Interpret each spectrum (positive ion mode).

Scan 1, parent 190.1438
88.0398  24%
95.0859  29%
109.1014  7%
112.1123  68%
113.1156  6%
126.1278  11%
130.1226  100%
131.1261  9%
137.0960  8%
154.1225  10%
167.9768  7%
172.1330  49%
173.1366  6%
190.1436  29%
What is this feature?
Likely formula C9H19NO3 ([M+H]+, ion C9H20NO3+). Likely class: Carboxylic acids and derivatives. Confidence 0.99. RT = 99 s.
Chance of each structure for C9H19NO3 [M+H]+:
  13% CCCCCC(O)C(N)CC(=O)O (in silico)
  87% none of these
Peak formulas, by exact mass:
  88.0398 = C3H6NO2+ (loss of C6H14O)
  95.0859 = C7H11+ (loss of C2H9NO3)
  109.1014 = C8H13+ (loss of CH7NO3)
  112.1123 = C7H14N+ (loss of C2H6O3)
  126.1278 = C8H16N+ (loss of CH2O2 + H2O)
  130.1226 = C7H16NO+ (loss of C2H4O2)
  137.0960 = C9H13O+ (loss of 2 H2O + NH3)
  154.1225 = C9H16NO+ (loss of 2 H2O)
  172.1330 = C9H18NO2+ (loss of H2O)
  190.1436 = C9H20NO3+ precursor

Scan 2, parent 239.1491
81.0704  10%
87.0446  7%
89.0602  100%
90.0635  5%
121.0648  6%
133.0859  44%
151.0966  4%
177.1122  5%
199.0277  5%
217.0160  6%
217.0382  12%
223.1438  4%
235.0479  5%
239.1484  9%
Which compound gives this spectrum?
Composition C10H23O6+; not identified further. May be an in-source fragment. Confidence 0.98. RT = 101 s.
Peak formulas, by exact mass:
  81.0704 = C6H9+ (loss of C4H14O6)
  87.0446 = C4H7O2+ (loss of C6H16O4)
  89.0602 = C4H9O2+ (loss of C6H14O4)
  121.0648 = C8H9O+ (loss of C2H14O5)
  151.0966 = C6H15O4+ (loss of C4H8O2)
  177.1122 = C8H17O4+ (loss of C2H6O2)
  239.1484 = C10H23O6+ precursor

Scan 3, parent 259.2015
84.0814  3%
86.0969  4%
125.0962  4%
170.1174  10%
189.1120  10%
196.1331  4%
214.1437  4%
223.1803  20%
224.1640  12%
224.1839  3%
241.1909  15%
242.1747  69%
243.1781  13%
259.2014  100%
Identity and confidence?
Likely formula C13H26N2O3 ([M+H]+, ion C13H27N2O3+). Likely class: Fatty Acyls. Confidence 0.99. RT = 112 s.
Chance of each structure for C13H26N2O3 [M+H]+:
  18% NCCCCNC(=O)CCCCCCCC(=O)O (in silico)
  82% none of these
Peak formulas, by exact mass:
  86.0969 = C5H12N+ (loss of C8H15NO3)
  125.0962 = C8H13O+ (loss of C5H14N2O2)
  170.1174 = C9H16NO2+ (loss of C4H11NO)
  196.1331 = C11H18NO2+ (loss of C2H9NO)
  214.1437 = C11H20NO3+ (loss of C2H7N)
  223.1803 = C13H23N2O+ (loss of 2 H2O)
  224.1640 = C13H22NO2+ (loss of H2O + NH3)
  241.1909 = C13H25N2O2+ (loss of H2O)
  242.1747 = C13H24NO3+ (loss of NH3)
  259.2014 = C13H27N2O3+ precursor

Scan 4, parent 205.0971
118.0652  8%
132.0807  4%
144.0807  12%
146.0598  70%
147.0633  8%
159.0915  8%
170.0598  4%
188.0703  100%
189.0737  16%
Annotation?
C11H12N2O2, seen as [M+H]+. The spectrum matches Tryptophan, NC(Cc1c[nH]c2ccccc12)C(=O)O (MSI level 2). Alternative with the same formula: O=C(O)CNCc1c[nH]c2ccccc12. Belongs to Organoheterocyclic compounds / Indoles and derivatives. RT = 61 s.
Peak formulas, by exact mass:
  118.0652 = C8H8N+ (loss of C3H5NO2)
  132.0807 = C9H10N+ (loss of C2H3NO2)
  144.0807 = C10H10N+ (loss of CH3NO2)
  146.0598 = C9H8NO+ (loss of C2H5NO)
  159.0915 = C10H11N2+ (loss of CH2O2)
  170.0598 = C11H8NO+ (loss of H2O + NH3)
  188.0703 = C11H10NO2+ (loss of NH3)

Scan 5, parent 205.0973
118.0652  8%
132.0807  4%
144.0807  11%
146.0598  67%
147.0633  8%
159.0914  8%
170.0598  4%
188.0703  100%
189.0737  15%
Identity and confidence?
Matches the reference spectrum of Tryptophan. Formula C11H12N2O2, ion [M+H]+, structure NC(Cc1c[nH]c2ccccc12)C(=O)O. The spectrum does not separate it from O=C(O)CNCc1c[nH]c2ccccc12. (Organoheterocyclic compounds / Indoles and derivatives). RT = 67 s.
Peak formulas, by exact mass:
  118.0652 = C8H8N+ (loss of C3H5NO2)
  132.0807 = C9H10N+ (loss of C2H3NO2)
  144.0807 = C10H10N+ (loss of CH3NO2)
  146.0598 = C9H8NO+ (loss of C2H5NO)
  159.0914 = C10H11N2+ (loss of CH2O2)
  170.0598 = C11H8NO+ (loss of H2O + NH3)
  188.0703 = C11H10NO2+ (loss of NH3)

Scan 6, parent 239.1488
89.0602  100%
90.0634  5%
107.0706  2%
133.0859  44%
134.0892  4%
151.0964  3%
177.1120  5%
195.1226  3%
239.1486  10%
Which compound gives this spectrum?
Composition C10H23O6+; not identified further. Likely class: Organooxygen compounds. Confidence 1.00. RT = 52 s.
Peak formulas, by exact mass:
  89.0602 = C4H9O2+ (loss of C6H14O4)
  177.1120 = C8H17O4+ (loss of C2H6O2)
  239.1486 = C10H23O6+ precursor

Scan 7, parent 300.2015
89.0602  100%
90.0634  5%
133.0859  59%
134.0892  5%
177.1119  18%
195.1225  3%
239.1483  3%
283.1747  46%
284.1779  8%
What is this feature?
C12H26O7, seen as [M+NH4]+; assigned to Hexaethylene glycol, OCCOCCOCCOCCOCCOCCO. Likely class: Organooxygen compounds. Confidence 0.94. RT = 91 s.
Chance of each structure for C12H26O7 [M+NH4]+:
  94% Hexaethylene glycol, OCCOCCOCCOCCOCCOCCO
  6% none of these
Peak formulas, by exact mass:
  89.0602 = C4H9O2+ (piece *CCOCCO)
  283.1747 = C12H27O7+ (loss of NH3)

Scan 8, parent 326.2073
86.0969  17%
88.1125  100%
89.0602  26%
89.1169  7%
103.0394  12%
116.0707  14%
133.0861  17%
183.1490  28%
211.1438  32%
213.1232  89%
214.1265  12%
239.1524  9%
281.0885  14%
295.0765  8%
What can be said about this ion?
Likely formula C16H27N3O4 ([M+H]+, ion C16H28N3O4+). Likely class: Polypeptides. Confidence 0.99. RT = 56 s.
Chance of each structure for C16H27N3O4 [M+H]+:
  21% Ile-Pro-Pro, CCC(C)C(N)C(=O)N1CCCC1C(=O)N1CCCC1C(=O)O
  18% Leu-Pro-Pro, CC(C)CC(N)C(=O)N1CCCC1C(=O)N1CCCC1C(=O)O
  61% none of these
Peak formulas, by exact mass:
  86.0969 = C5H12N+
  88.1125 = C5H14N+
  103.0394 = C4H7O3+
  116.0707 = C5H10NO2+
  183.1490 = C10H19N2O+ (loss of C6H9NO3)
  211.1438 = C11H19N2O2+ (loss of C5H9NO2)
  213.1232 = C10H17N2O3+ (loss of C6H11NO)

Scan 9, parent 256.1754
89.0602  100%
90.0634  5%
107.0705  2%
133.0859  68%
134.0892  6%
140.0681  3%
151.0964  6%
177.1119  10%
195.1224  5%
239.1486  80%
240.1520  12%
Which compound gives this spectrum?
C10H22O6, seen as [M+NH4]+; assigned to pentaethylene glycol, OCCOCCOCCOCCOCCO. Likely class: Organooxygen compounds. Confidence 0.91. RT = 56 s.
Chance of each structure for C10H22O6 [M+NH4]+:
  91% pentaethylene glycol, OCCOCCOCCOCCOCCO
  9% none of these
Peak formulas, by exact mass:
  89.0602 = C4H9O2+ (piece *CCOCCO)
  151.0964 = C6H15O4+ (piece *OCCOCCOCCO)
  177.1119 = C8H17O4+ (piece *CCOCCOCCOCCO)
  195.1224 = C8H19O5+ (piece *OCCOCCOCCOCCO)
  239.1486 = C10H23O6+ (loss of NH3)

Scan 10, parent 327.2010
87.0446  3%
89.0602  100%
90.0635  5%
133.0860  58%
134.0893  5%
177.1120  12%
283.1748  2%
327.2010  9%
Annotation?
Composition C14H31O8+; not identified further. Likely class: Organooxygen compounds. Confidence 1.00. RT = 107 s.
Peak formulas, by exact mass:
  89.0602 = C4H9O2+
  177.1120 = C8H17O4+ (loss of C6H14O4)
  327.2010 = C14H31O8+ precursor

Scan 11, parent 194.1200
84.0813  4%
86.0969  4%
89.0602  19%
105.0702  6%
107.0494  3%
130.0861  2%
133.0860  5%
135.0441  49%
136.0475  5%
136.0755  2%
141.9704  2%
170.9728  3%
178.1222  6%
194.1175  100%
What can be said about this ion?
Composition C11H16NO2+; not identified further. Confidence 0.92. RT = 82 s.
Peak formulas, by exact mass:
  84.0813 = C5H10N+ (loss of C6H6O2)
  86.0969 = C5H12N+ (loss of C6H4O2)
  105.0702 = C8H9+ (loss of C3H7NO2)
  107.0494 = C7H7O+ (loss of C4H9NO)
  130.0861 = C6H12NO2+ (loss of C5H4)
  135.0441 = C8H7O2+ (loss of C3H9N)
  136.0755 = C8H10NO+ (loss of C3H6O)
  194.1175 = C11H16NO2+ precursor

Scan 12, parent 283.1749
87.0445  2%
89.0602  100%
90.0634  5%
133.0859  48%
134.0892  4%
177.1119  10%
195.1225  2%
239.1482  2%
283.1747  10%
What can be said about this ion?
Neutral formula C12H26O7 ([M+H]+); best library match Hexaethylene glycol, SMILES C(COCCOCCO)OCCOCCOCCO. Class: Organooxygen compounds. RT = 87 s.
Peak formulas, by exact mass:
  87.0445 = C4H7O2+ (loss of C8H20O5)
  89.0602 = C4H9O2+ (piece *CCOCCO)
  177.1119 = C8H17O4+ (piece *CCOCCOCCOCCO)
  195.1225 = C8H19O5+ (piece *OCCOCCOCCOCCO)
  239.1482 = C10H23O6+ (loss of C2H4O)
  283.1747 = C12H27O7+ precursor

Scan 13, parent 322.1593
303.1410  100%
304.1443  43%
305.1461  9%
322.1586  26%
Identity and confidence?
Not annotated. RT = 89 s

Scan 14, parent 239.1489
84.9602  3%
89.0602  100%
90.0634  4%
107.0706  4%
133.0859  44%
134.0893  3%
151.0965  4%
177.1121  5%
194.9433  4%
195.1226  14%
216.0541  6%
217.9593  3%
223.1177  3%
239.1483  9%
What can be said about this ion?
Composition C10H23O6+; not identified further. Likely class: Organooxygen compounds. Confidence 1.00. RT = 64 s.
Peak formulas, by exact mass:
  89.0602 = C4H9O2+ (loss of C6H14O4)
  177.1121 = C8H17O4+ (loss of C2H6O2)
  195.1226 = C8H19O5+ (loss of C2H4O)
  239.1483 = C10H23O6+ precursor

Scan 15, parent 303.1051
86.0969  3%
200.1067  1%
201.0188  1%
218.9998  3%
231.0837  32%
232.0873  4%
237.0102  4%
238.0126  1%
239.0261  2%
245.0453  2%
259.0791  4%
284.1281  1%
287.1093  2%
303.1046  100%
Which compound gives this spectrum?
No confident match or formula. RT = 100 s

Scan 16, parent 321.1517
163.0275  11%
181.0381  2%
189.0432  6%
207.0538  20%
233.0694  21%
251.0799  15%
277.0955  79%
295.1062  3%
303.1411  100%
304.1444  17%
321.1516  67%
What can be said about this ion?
Unknown. RT = 60 s

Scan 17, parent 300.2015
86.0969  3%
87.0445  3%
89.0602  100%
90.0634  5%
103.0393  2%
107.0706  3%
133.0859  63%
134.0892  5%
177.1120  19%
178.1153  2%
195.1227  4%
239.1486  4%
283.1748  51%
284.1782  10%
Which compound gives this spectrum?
C12H26O7, seen as [M+NH4]+; assigned to Hexaethylene glycol, OCCOCCOCCOCCOCCOCCO. Likely class: Organooxygen compounds. Confidence 0.94. RT = 75 s.
Chance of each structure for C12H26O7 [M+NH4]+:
  94% Hexaethylene glycol, OCCOCCOCCOCCOCCOCCO
  6% none of these
Peak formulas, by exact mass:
  89.0602 = C4H9O2+ (piece *CCOCCO)
  195.1227 = C8H19O5+ (piece *OCCOCCOCCOCCO)
  283.1748 = C12H27O7+ (loss of NH3)

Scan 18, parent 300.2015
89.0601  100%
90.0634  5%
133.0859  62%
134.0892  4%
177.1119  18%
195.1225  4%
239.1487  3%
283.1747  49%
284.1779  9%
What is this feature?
C12H26O7, seen as [M+NH4]+; assigned to Hexaethylene glycol, OCCOCCOCCOCCOCCOCCO. Likely class: Organooxygen compounds. Confidence 0.94. RT = 85 s.
Chance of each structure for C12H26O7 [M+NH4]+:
  94% Hexaethylene glycol, OCCOCCOCCOCCOCCOCCO
  6% none of these
Peak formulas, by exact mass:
  89.0601 = C4H9O2+ (piece *CCOCCO)
  195.1225 = C8H19O5+ (piece *OCCOCCOCCOCCO)
  283.1747 = C12H27O7+ (loss of NH3)

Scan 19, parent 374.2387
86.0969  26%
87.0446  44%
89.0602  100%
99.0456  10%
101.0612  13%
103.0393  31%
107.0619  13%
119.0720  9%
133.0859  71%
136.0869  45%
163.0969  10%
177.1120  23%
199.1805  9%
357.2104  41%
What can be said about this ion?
Composition C15H36NO9+; not identified further. Likely class: Glycerolipids. Confidence 0.99. RT = 103 s.
Peak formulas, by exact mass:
  87.0446 = C4H7O2+
  89.0602 = C4H9O2+
  103.0393 = C4H7O3+
  163.0969 = C7H15O4+
  177.1120 = C8H17O4+ (loss of C7H19NO5)

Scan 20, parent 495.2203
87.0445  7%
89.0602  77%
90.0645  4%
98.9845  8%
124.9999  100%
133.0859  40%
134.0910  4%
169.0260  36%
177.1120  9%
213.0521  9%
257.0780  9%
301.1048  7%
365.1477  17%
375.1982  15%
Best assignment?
Likely formula C18H39O13P ([M+H]+, ion C18H40O13P+). Likely class: Organic phosphoric acids and derivatives. Confidence 0.97. RT = 106 s.
Chance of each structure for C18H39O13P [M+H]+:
  19% O=P(O)(O)OCCOCCOCCOCCOCCOCCOCCOCCOCCO (in silico)
  5% tris[2-[2-(2-hydroxyethoxy)ethoxy]ethyl] phosphate, O=P(OCCOCCOCCO)(OCCOCCOCCO)OCCOCCOCCO
  76% none of these
Peak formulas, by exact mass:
  87.0445 = C4H7O2+
  89.0602 = C4H9O2+
  98.9845 = H4O4P+
  124.9999 = C2H6O4P+
  169.0260 = C4H10O5P+
  177.1120 = C8H17O4+
  213.0521 = C6H14O6P+
  257.0780 = C8H18O7P+
  301.1048 = C10H22O8P+ (loss of C8H18O5)

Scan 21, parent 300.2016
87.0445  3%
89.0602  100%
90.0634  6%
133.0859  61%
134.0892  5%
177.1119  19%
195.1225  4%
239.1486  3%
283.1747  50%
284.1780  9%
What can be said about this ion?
C12H26O7, seen as [M+NH4]+; assigned to Hexaethylene glycol, OCCOCCOCCOCCOCCOCCO. Likely class: Organooxygen compounds. Confidence 0.94. RT = 80 s.
Chance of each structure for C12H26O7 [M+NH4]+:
  94% Hexaethylene glycol, OCCOCCOCCOCCOCCOCCO
  6% none of these
Peak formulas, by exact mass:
  89.0602 = C4H9O2+ (piece *CCOCCO)
  195.1225 = C8H19O5+ (piece *OCCOCCOCCOCCO)
  283.1747 = C12H27O7+ (loss of NH3)

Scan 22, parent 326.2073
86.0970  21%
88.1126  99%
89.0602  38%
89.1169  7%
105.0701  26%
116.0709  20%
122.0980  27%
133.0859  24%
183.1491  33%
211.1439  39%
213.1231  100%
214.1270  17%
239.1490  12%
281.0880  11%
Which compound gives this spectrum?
Likely formula C16H27N3O4 ([M+H]+, ion C16H28N3O4+). Likely class: Polypeptides. Confidence 0.99. RT = 50 s.
Chance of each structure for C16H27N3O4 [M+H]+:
  21% Ile-Pro-Pro, CCC(C)C(N)C(=O)N1CCCC1C(=O)N1CCCC1C(=O)O
  18% Leu-Pro-Pro, CC(C)CC(N)C(=O)N1CCCC1C(=O)N1CCCC1C(=O)O
  61% none of these
Peak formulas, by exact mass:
  86.0970 = C5H12N+
  88.1126 = C5H14N+
  105.0701 = C8H9+
  116.0709 = C5H10NO2+
  183.1491 = C10H19N2O+ (loss of C6H9NO3)
  211.1439 = C11H19N2O2+ (loss of C5H9NO2)
  213.1231 = C10H17N2O3+ (loss of C6H11NO)

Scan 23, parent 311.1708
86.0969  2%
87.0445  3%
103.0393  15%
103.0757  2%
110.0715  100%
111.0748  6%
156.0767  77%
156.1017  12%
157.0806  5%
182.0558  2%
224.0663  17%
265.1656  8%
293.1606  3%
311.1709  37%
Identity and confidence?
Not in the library, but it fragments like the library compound (CCCCC(=O)NC(Cc1c[nH]cn1)C(=O)O) offset by +71.0371 = +C3H5NO. (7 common, 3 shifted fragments) Ion C14H23N4O4+, neutral C14H22N4O4. The link is tentative. RT = 100 s.
Peak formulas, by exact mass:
  86.0969 = C5H12N+
  110.0715 = C5H8N3+
  156.0767 = C6H10N3O2+ (loss of C8H13NO2)
  156.1017 = C8H14NO2+ (loss of C6H9N3O2)
  265.1656 = C13H21N4O2+ (loss of CH2O2)
  293.1606 = C14H21N4O3+ (loss of H2O)
  311.1709 = C14H23N4O4+ precursor

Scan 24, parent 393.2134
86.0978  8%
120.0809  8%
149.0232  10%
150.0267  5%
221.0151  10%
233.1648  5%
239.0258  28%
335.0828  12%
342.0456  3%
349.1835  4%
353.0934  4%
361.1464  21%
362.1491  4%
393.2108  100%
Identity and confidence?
Not annotated. RT = 110 s

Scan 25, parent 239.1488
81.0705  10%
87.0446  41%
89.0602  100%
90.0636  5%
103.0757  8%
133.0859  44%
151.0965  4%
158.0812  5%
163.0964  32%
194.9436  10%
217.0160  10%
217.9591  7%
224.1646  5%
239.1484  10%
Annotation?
Composition C10H23O6+; not identified further. Likely class: Organooxygen compounds. May be an in-source fragment. Confidence 1.00. RT = 95 s.
Peak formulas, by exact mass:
  81.0705 = C6H9+ (loss of C4H14O6)
  87.0446 = C4H7O2+ (loss of C6H16O4)
  89.0602 = C4H9O2+ (loss of C6H14O4)
  103.0757 = C5H11O2+ (loss of C5H12O4)
  151.0965 = C6H15O4+ (loss of C4H8O2)
  163.0964 = C7H15O4+ (loss of C3H8O2)
  239.1484 = C10H23O6+ precursor

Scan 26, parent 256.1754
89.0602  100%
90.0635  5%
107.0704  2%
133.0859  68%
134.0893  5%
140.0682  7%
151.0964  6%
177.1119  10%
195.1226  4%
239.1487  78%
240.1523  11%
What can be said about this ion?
C10H22O6, seen as [M+NH4]+; assigned to pentaethylene glycol, OCCOCCOCCOCCOCCO. Likely class: Organooxygen compounds. Confidence 0.90. RT = 51 s.
Chance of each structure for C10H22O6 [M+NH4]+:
  90% pentaethylene glycol, OCCOCCOCCOCCOCCO
  10% none of these
Peak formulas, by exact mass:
  89.0602 = C4H9O2+ (piece *CCOCCO)
  151.0964 = C6H15O4+ (piece *OCCOCCOCCO)
  177.1119 = C8H17O4+ (piece *CCOCCOCCOCCO)
  195.1226 = C8H19O5+ (piece *OCCOCCOCCOCCO)
  239.1487 = C10H23O6+ (loss of NH3)

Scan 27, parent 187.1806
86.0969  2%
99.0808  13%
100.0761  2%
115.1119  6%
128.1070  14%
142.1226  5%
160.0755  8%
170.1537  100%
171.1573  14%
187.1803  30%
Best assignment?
Likely formula C10H22N2O ([M+H]+, ion C10H23N2O+). Likely class: Carboximidic acids and derivatives. Confidence 0.97. RT = 100 s.
Peak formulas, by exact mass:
  99.0808 = C6H11O+ (loss of C4H12N2)
  115.1119 = C7H15O+ (loss of C3H8N2)
  128.1070 = C7H14NO+ (loss of C3H9N)
  142.1226 = C8H16NO+ (loss of C2H7N)
  170.1537 = C10H20NO+ (loss of NH3)
  187.1803 = C10H23N2O+ precursor

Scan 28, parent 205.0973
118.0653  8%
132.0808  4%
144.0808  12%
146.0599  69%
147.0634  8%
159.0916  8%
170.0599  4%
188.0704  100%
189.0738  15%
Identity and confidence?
Neutral formula C11H12N2O2 ([M+H]+); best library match Tryptophan, SMILES NC(Cc1c[nH]c2ccccc12)C(=O)O. The spectrum does not separate it from O=C(O)CNCc1c[nH]c2ccccc12. Compound class: Indoles and derivatives. RT = 72 s.
Peak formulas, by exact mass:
  118.0653 = C8H8N+ (loss of C3H5NO2)
  132.0808 = C9H10N+ (loss of C2H3NO2)
  144.0808 = C10H10N+ (loss of CH3NO2)
  146.0599 = C9H8NO+ (loss of C2H5NO)
  159.0916 = C10H11N2+ (loss of CH2O2)
  170.0599 = C11H8NO+ (loss of H2O + NH3)
  188.0704 = C11H10NO2+ (loss of NH3)

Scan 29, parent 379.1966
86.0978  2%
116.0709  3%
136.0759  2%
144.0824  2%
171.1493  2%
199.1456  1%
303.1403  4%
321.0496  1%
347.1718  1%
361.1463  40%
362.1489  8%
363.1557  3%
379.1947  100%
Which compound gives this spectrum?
Not annotated. RT = 99 s

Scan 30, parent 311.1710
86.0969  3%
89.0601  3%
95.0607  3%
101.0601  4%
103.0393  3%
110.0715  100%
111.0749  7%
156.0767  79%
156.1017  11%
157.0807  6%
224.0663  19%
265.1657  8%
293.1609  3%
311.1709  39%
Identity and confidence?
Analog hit: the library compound | CCCCC(=O)NC(Cc1c[nH]cn1)C(=O)O | [M+H]+ | delta +71.0371 | +C3H5NO. (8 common, 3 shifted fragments) Ion C14H23N4O4+, neutral C14H22N4O4. The scaffold is a hypothesis. RT = 105 s.
Peak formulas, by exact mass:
  86.0969 = C5H12N+
  95.0607 = C5H7N2+
  110.0715 = C5H8N3+
  156.0767 = C6H10N3O2+ (loss of C8H13NO2)
  156.1017 = C8H14NO2+ (loss of C6H9N3O2)
  265.1657 = C13H21N4O2+ (loss of CH2O2)
  293.1609 = C14H21N4O3+ (loss of H2O)
  311.1709 = C14H23N4O4+ precursor

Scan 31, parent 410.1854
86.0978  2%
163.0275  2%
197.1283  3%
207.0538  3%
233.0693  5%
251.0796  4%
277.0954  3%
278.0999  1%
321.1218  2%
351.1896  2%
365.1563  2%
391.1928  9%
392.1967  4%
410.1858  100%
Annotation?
Not annotated. RT = 117 s

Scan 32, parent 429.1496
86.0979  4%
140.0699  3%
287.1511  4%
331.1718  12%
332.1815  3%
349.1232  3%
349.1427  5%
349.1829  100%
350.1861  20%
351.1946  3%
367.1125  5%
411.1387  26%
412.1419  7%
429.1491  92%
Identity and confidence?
Likely formula C14H31O11P ([M+Na]+, ion C14H31NaO11P+). Confidence 0.93. RT = 68 s.
Chance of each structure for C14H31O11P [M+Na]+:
  23% O=P(O)(O)OCCOCCOCCOCCOCCOCCOCCO (in silico)
  77% none of these
Peak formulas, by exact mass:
  331.1718 = C14H28NaO7+ (loss of H3PO4)
  349.1829 = C14H30NaO8+ (loss of HPO3)
  367.1125 = C12H25NaO9P+ (loss of C2H6O2)
  411.1387 = C14H29NaO10P+ (loss of H2O)
  429.1491 = C14H31NaO11P+ precursor

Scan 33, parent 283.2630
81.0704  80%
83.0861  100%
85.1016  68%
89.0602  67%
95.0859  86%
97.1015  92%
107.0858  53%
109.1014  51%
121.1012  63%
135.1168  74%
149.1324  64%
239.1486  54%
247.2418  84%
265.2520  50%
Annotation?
Composition C18H35O2+; not identified further. Confidence 1.00. RT = 55 s.
Peak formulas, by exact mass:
  81.0704 = C6H9+
  83.0861 = C6H11+
  85.1016 = C6H13+ (loss of C12H22O2)
  95.0859 = C7H11+ (loss of C11H24O2)
  97.1015 = C7H13+ (loss of C11H22O2)
  107.0858 = C8H11+ (loss of C10H24O2)
  109.1014 = C8H13+ (loss of C10H22O2)
  135.1168 = C10H15+ (loss of C8H20O2)
  149.1324 = C11H17+ (loss of C7H18O2)
  247.2418 = C18H31+ (loss of 2 H2O)
  265.2520 = C18H33O+ (loss of H2O)

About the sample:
Source: Homo sapiens
Acquired on: Q Exactive
Preparation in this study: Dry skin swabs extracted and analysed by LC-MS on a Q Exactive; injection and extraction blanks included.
Time: 12 days since placement
Clinical group: post rupture
Material: skin swab, left hip (dry swab)
Project: Swabs from Forensics Body Decomposition Project
MassIVE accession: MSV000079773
